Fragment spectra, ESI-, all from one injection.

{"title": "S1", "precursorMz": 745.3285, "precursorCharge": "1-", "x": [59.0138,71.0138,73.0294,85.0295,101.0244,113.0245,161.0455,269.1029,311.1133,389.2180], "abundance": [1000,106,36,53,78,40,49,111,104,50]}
C35H53O17-; most likely C34H52O15 as [M+HCOO]-. No structure assigned. (p = 0.88). Energy setting: 27.5.

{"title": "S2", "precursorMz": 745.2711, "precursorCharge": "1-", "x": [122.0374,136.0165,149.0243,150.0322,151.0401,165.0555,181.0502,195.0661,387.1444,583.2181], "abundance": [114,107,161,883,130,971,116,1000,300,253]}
C37H45O16-; most likely C37H46O16 as [M-H]-. No structure assigned. Class: Lignan glycosides. (p = 0.99). Energy setting: 27.5.

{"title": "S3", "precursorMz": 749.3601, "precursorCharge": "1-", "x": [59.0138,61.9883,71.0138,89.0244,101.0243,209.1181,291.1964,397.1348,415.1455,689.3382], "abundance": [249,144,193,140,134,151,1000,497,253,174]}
The ion is C35H57O17-. (p = 0.90). Energy setting: 27.5.

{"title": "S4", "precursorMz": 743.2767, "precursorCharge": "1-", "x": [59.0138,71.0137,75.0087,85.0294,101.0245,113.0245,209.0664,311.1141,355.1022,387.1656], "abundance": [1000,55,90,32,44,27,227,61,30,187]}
Best ion formula, uncertain: C34H47O18-. (p = 0.87). Energy setting: 27.5.

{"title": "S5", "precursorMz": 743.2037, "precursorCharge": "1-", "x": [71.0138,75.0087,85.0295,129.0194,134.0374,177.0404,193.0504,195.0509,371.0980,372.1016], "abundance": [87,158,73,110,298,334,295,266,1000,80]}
The ion is C32H39O20-. (p = 1.00). Energy setting: 27.5.

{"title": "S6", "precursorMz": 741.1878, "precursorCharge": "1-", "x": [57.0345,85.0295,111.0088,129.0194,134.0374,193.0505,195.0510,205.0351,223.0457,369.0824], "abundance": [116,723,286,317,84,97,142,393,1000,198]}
The ion is C32H37O20-. (p = 0.97). Energy setting: 27.5.

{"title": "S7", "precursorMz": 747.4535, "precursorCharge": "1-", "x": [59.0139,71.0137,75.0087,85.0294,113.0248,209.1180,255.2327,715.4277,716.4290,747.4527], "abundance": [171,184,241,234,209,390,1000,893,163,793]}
C38H67O14-; most likely C38H68O14 as [M-H]-. No structure assigned. (p = 0.94). Energy setting: 27.5.

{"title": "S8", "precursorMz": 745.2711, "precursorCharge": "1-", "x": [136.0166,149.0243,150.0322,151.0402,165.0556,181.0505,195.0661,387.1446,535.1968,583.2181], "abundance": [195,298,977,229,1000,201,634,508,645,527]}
C37H45O16-; most likely C37H46O16 as [M-H]-. No structure assigned. Class: Lignan glycosides. (p = 0.99). Energy setting: 27.5.

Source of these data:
Organism listed for the study: Robinia pseudoacacia
Mass spectrometer: Q Exactive
Title: Reference metabolome of Robinia pseudoacacia, several tissues, redundant spectra removed
